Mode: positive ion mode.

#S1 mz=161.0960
> 25 % at m/z 161.0960 [C11H13O+ (precursor)].
≤ 25 % at m/z 146.0729 [C10H10O+•]; 121.0645 [C8H9O+]; 131.0491 [C9H7O+]; 105.0699 [C8H9+]; 145.0648 [C10H9O+]; 128.0619 [C10H8+•]; 91.0542 [C7H7+]; 133.1013 [C10H13+]; 117.0702 [C9H9+]; 147.0763; 77.0380 [C6H5+]; 133.0644 [C9H9O+]; 115.0542 [C9H7+]; 103.0540 [C8H7+].
Best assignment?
Ion formula C11H13O+; adduct and structure open. Observed at 725 s.

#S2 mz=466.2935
> 25 % at m/z 325.2735 [C20H37O3+].
≤ 25 % at m/z 326.2780; 150.0554 [C8H8NO2+]; 83.0858 [C6H11+]; 97.1013 [C7H13+]; 95.0858 [C7H11+]; 121.1017 [C9H13+]; 81.0704 [C6H9+]; 448.2852; 466.2946 [C22H45NO7P+ (precursor)]; 93.0704 [C7H9+]; 134.0600 [C8H8NO+]; 135.1167 [C10H15+]; 107.0853 [C8H11+]; 109.1014 [C8H13+]; 294.2809; 430.2742; 69.0698.
What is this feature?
Fragments are those of a lysophosphatidylethanolamine. Mass fits LPE 17:1, C22H44NO7P, as [M+H]+. Observed at 675 s.

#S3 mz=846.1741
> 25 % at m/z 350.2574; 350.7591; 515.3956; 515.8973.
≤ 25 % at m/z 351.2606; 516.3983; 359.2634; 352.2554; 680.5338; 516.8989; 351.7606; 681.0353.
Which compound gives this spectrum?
No confident match or formula. Observed at 879 s.

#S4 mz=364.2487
> 25 % at m/z 182.0813 [C9H12NO3+]; 136.0759 [C8H10NO+]; 165.0547 [C9H9O3+].
≤ 25 % at m/z 123.0442 [C7H7O2+]; 119.0493 [C8H7O+]; 183.0849; 137.0794; 364.2493 [C21H34NO4+ (precursor)]; 147.0444 [C9H7O2+]; 91.0542 [C7H7+]; 166.0570; 318.2419; 95.0846 [C7H11+]; 183.1747.
Best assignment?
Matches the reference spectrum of N-Dodecanoyl-L-Tyrosine. Formula C21H33NO4, ion [M+H]+, structure CCCCCCCCCCCC(=O)NC(Cc1ccc(O)cc1)C(=O)O. Chain isomers are possible. Observed at 674 s.

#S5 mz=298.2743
> 25 % at m/z 252.2684 [C17H34N+]; 298.2739 [C18H36NO2+ (precursor)].
≤ 25 % at m/z 253.2716; 95.0855 [C7H11+]; 81.0699 [C6H9+]; 109.1012 [C8H13+]; 83.0856 [C6H11+]; 97.1012; 69.0701; 67.0543.
Identity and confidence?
Likely formula C18H35NO2 ([M+H]+, ion C18H36NO2+). Observed at 663 s.
Structure candidates for C18H35NO2 [M+H]+, most likely first: 2-aminooctadec-9-enoic acid, CCCCCCCCC=CCCCCCCC(N)C(=O)O: 41%; 6-dodecylpiperidine-2-carboxylic acid, CCCCCCCCCCCCC1CCCC(C(=O)O)N1: 6%; not listed: 53%

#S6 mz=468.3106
> 25 % at m/z 150.0548 [C8H8NO2+]; 450.3001 [C29H40NO3+].
≤ 25 % at m/z 432.2893 [C29H38NO2+]; 134.0599 [C8H8NO+]; 81.0698 [C6H9+]; 451.3033; 151.0580; 433.2929; 106.0651 [C7H8N+]; 468.3111 [C29H42NO4+ (precursor)]; 135.1166 [C10H15+]; 85.0648 [C5H9O+]; 190.0863 [C11H12NO2+]; 127.0751 [C7H11O2+]; 107.0853 [C8H11+]; 93.0699 [C7H9+]; 274.1799; 159.1165.
Which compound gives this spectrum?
Likely formula C29H41NO4 ([M+H]+, ion C29H42NO4+). Observed at 788 s.
Structure candidates for C29H41NO4 [M+H]+, most likely first: Xanthomonic acid, CC(=CCCC(C)=CCc1cc(C(=O)O)ccc1N)CCC=C(C)CCC=C(C)CCC(=O)O: 48%; not listed: 52%

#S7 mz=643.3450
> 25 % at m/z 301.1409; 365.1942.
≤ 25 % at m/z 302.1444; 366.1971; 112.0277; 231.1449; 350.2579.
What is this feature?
Unassigned. Observed at 867 s.

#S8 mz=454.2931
> 25 % at m/z 313.2737 [C19H37O3+]; 454.2931 [C21H45NO7P+ (precursor)].
≤ 25 % at m/z 314.2779; 436.2813 [C21H43NO6P+]; 282.2795 [C18H36NO+]; 393.2400 [C19H38O6P+]; 216.0632 [C5H15NO6P+]; 437.2863; 85.1016 [C6H13+]; 95.0857 [C7H11+]; 98.9846; 155.0113; 109.1009; 283.2824; 71.0854; 243.1334.
Identity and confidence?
[M+H]+ of LPE 16:0, C21H44NO7P (rule-based lipid annotation). Observed at 697 s.

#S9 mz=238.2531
> 25 % at m/z 238.2529 [C16H32N+ (precursor)].
≤ 25 % at m/z 95.0857 [C7H11+]; 81.0699 [C6H9+]; 109.1012 [C8H13+]; 83.0855 [C6H11+]; 67.0542 [C5H7+]; 97.1012 [C7H13+]; 123.1169 [C9H15+]; 69.0700 [C5H9+]; 79.0541 [C6H7+]; 96.0893; 137.1334 [C10H17+]; 84.0811 [C5H10N+]; 98.0978; 93.0699 [C7H9+]; 112.1134; 111.1172 [C8H15+]; 82.0741.
Which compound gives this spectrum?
Ion formula C16H32N+; adduct and structure open. Observed at 625 s.

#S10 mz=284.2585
> 25 % at m/z 238.2529 [C16H32N+]; 284.2583 [C17H34NO2+ (precursor)].
≤ 25 % at m/z 95.0856 [C7H11+]; 239.2563; 81.0700 [C6H9+]; 109.1013 [C8H13+]; 83.0856 [C6H11+]; 67.0544 [C5H7+]; 97.1014 [C7H13+]; 69.0700; 123.1167.
Best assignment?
Ion formula C17H34NO2+; adduct and structure open. Observed at 623 s.

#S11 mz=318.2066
> 25 % at m/z 120.0808 [C8H10N+]; 166.0864 [C9H12NO2+].
≤ 25 % at m/z 167.0908; 121.0838; 135.1169 [C10H15+]; 316.2227; 103.0542 [C8H7+]; 93.0700; 318.2075 [C19H28NO3+ (precursor)]; 107.0851; 131.0494; 169.0514; 135.0802; 272.2000.
What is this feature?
Ion formula C19H28NO3+; adduct and structure open. Observed at 637 s.

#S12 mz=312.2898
> 25 % at m/z 266.2842 [C18H36N+]; 312.2898 [C19H38NO2+ (precursor)].
≤ 25 % at m/z 267.2876; 95.0856 [C7H11+]; 81.0699 [C6H9+]; 109.1012 [C8H13+]; 83.0856 [C6H11+]; 97.1010 [C7H13+]; 69.0699; 67.0544; 123.1169.
Which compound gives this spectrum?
Ion formula C19H38NO2+; adduct and structure open. Class: Carboxylic acids and derivatives. Observed at 705 s.

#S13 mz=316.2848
> 25 % at m/z 256.2636 [C16H34NO+]; 316.2849 [C18H38NO3+ (precursor)].
≤ 25 % at m/z 257.2674; 238.2529.
Which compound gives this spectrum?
Likely formula C18H37NO3 ([M+H]+, ion C18H38NO3+). Observed at 623 s.

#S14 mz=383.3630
> 25 % at m/z 383.3624 [C23H47N2O2+ (precursor)]; 145.1329 [C7H17N2O+]; 86.0960 [C5H12N+]; 128.1067 [C7H14NO+].
≤ 25 % at m/z 146.1366; 129.1103; 87.0993; 72.0433; 95.0856.
Which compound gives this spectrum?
Likely formula C23H46N2O2 ([M+H]+, ion C23H47N2O2+). Observed at 843 s.
Structure candidates for C23H46N2O2 [M+H]+, most likely first: CCCCCCCCCCCCCCCC(=O)NCCCCCNC(C)=O (in silico): 19%; not listed: 81%

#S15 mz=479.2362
> 25 % at m/z 479.2356 [C22H36N2NaO8+ (precursor)]; 263.1250; 141.0156 [C4H6NaO4+].
≤ 25 % at m/z 123.1168 [C9H15+]; 432.2360; 310.1260; 81.0696 [C6H9+]; 264.1303; 265.1033.
What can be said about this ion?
Likely formula C22H36N2O8 ([M+Na]+, ion C22H36N2NaO8+). Observed at 812 s.

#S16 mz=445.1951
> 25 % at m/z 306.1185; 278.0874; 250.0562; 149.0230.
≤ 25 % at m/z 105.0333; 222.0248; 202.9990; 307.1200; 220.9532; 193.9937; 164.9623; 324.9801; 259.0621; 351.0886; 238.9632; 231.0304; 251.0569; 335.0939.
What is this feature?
Unknown. Observed at 753 s.

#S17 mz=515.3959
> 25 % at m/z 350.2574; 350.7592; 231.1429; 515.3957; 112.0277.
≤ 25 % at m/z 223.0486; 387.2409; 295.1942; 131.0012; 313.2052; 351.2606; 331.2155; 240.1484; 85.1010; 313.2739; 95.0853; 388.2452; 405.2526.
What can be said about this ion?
Not annotated. Observed at 880 s.

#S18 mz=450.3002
> 25 % at m/z 134.0600 [C8H8NO+]; 450.3002 [C29H40NO3+ (precursor)]; 150.0549 [C8H8NO2+]; 432.2892 [C29H38NO2+]; 106.0648 [C7H8N+].
≤ 25 % at m/z 433.2916; 93.0699 [C7H9+]; 107.0860 [C8H11+]; 118.0652 [C8H8N+]; 121.1007 [C9H13+]; 105.0699 [C8H9+]; 146.0959 [C10H12N+]; 174.0917 [C11H12NO+]; 119.0854 [C9H11+]; 95.0870; 133.1004 [C10H13+]; 151.0586.
Annotation?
Ion formula probably C29H40NO3+. Observed at 788 s.

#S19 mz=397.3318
> 25 % at m/z 199.1694 [C12H23O2+]; 181.1587 [C12H21O+]; 163.1481 [C12H19+].
≤ 25 % at m/z 83.0856 [C6H11+]; 97.1014 [C7H13+]; 200.1730; 182.1624; 95.0857 [C7H11+]; 107.0857 [C8H11+]; 111.0805 [C7H11O+]; 121.1013 [C9H13+]; 125.0961 [C8H13O+]; 81.0697 [C6H9+]; 164.1516; 97.0648 [C6H9O+]; 109.1010; 93.0699; 69.0701.
Annotation?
Ion formula C24H45O4+; adduct and structure open. Observed at 696 s.

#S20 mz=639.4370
> 25 % at m/z 166.0860 [C9H12NO2+]; 320.2213 [C19H30NO3+]; 120.0806 [C8H10N+].
≤ 25 % at m/z 321.2248; 167.0893; 121.0839; 155.1430 [C10H19O+]; 274.2167.
What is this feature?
Ion formula C38H59N2O6+; adduct and structure open. Observed at 681 s.

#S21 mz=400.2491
> 25 % at m/z 150.0550 [C8H8NO2+]; 382.2376 [C24H32NO3+]; 364.2274 [C24H30NO2+].
≤ 25 % at m/z 400.2487 [C24H34NO4+ (precursor)]; 134.0598 [C8H8NO+]; 383.2402; 151.0583; 81.0703 [C6H9+]; 365.2300; 85.0660; 106.0648 [C7H8N+]; 190.0869 [C11H12NO2+]; 107.0856.
What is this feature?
Likely formula C24H33NO4 ([M+H]+, ion C24H34NO4+). Observed at 664 s.
Structure candidates for C24H33NO4 [M+H]+, most likely first: CC(=CCCC(C)=CCc1cc(C(=O)O)ccc1N)CCC=C(C)CCC(=O)O (in silico): 17%; not listed: 83%

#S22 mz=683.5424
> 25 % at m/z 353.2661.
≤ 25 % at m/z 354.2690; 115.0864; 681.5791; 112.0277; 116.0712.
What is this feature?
Ion formula C38H76NaO8+; adduct and structure open. Observed at 870 s.

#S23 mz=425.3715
> 25 % at m/z 84.0807 [C5H10N+]; 425.3731 [C25H49N2O3+ (precursor)]; 130.0862 [C6H12NO2+]; 213.1844 [C13H25O2+]; 129.1024 [C6H13N2O+]; 195.1741 [C13H23O+].
≤ 25 % at m/z 177.1637 [C13H21+]; 147.1126 [C6H15N2O2+]; 214.1875; 95.0852 [C7H11+]; 97.1019 [C7H13+]; 85.0846; 135.1152; 83.0856 [C6H11+].
Which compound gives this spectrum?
Likely formula C25H48N2O3 ([M+H]+, ion C25H49N2O3+). Class: Carboxylic acids and derivatives. Observed at 745 s.

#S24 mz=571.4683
> 25 % at m/z 286.2380 [C16H32NO3+]; 132.1024 [C6H14NO2+]; 86.0966 [C5H12N+].
≤ 25 % at m/z 287.2413; 155.1428 [C10H19O+]; 240.2326 [C15H30NO+]; 268.2278 [C16H30NO2+]; 133.1055; 95.0859; 85.1011.
Annotation?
Ion formula C32H63N2O6+; adduct and structure open. Observed at 674 s.

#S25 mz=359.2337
> 25 % at m/z 188.0708 [C11H10NO2+ (piece *C(Cc1c[nH]c2ccccc12)C(=O)O)]; 205.0971 [C11H13N2O2+ (piece *NC(Cc1c[nH]c2ccccc12)C(=O)O)]; 159.0916 [C10H11N2+ tryptophan immonium]; 146.0604 [C9H8NO+].
≤ 25 % at m/z 132.0805 [C9H10N+ (piece *Cc1c[nH]c2ccccc12)]; 144.0814 [C10H10N+]; 189.0735; 359.2324 [C21H31N2O3+ (precursor)]; 170.0605 [C11H8NO+]; 130.0651 [C9H8N+ indolylmethyl (quinolinium)]; 313.2257 [C20H29N2O+]; 206.1006; 118.0652 [C8H8N+ (piece *c1c[nH]c2ccccc12)]; 147.0629; 160.0943; 95.0859 [C7H11+]; 187.0869 [C11H11N2O+]; 142.0653.
What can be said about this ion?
Putatively C10:0 N-Acyl Tryptophan (C21H30N2O3, [M+H]+): CCCCCCCCCC(=O)NC(Cc1c[nH]c2ccccc12)C(=O)O. Observed at 666 s.

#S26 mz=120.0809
> 25 % at m/z 120.0810 [C8H10N+ (precursor)]; 103.0544 [C8H7+].
≤ 25 % at m/z 77.0382 [C6H5+]; 91.0546 [C7H7+]; 93.0706 [C7H9+].
Best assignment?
Ion formula C8H10N+; adduct and structure open. Observed at 683 s.

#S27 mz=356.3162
> 25 % at m/z 296.2952 [C19H38NO+]; 356.3160 [C21H42NO3+ (precursor)].
≤ 25 % at m/z 297.2987; 95.0857 [C7H11+]; 74.0602 [C3H8NO+]; 100.0758; 83.0859; 81.0706.
What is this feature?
Likely formula C21H41NO3 ([M+H]+, ion C21H42NO3+). Observed at 701 s.

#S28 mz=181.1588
> 25 % at m/z 181.1587 [C12H21O+ (precursor)]; 163.1480 [C12H19+]; 81.0700 [C6H9+]; 95.0857 [C7H11+]; 107.0855 [C8H11+]; 83.0859 [C6H11+].
≤ 25 % at m/z 93.0703 [C7H9+]; 121.1011 [C9H13+]; 79.0541 [C6H7+]; 97.1013 [C7H13+]; 91.0542 [C7H7+]; 97.0651 [C6H9O+]; 111.0804 [C7H11O+]; 164.1514; 109.1014 [C8H13+]; 125.0961 [C8H13O+]; 123.1168 [C9H15+]; 135.1169 [C10H15+].
Best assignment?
Ion formula C12H21O+; adduct and structure open. Observed at 697 s.

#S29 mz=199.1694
> 25 % at m/z 163.1481 [C12H19+]; 181.1586 [C12H21O+]; 83.0858 [C6H11+]; 97.1012 [C7H13+]; 197.1289; 107.0857 [C8H11+]; 81.0698 [C6H9+].
≤ 25 % at m/z 95.0857 [C7H11+]; 97.0651 [C6H9O+]; 93.0702 [C7H9+]; 111.0808 [C7H11O+]; 125.0962 [C8H13O+]; 121.1012 [C9H13+]; 164.1521; 69.0699 [C5H9+]; 79.0541 [C6H7+]; 139.1126 [C9H15O+]; 199.1693 [C12H23O2+ (precursor)].
Annotation?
Ion formula C12H23O2+; adduct and structure open. Observed at 697 s.

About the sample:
Source: Burkholderia
Acquired on: impact
Medium: LB
Extract: ethyl acetate
Time: 48 h
Dataset: Burkholderia trimethoprim LB
Keywords: Burkholderia, Trimethoprim
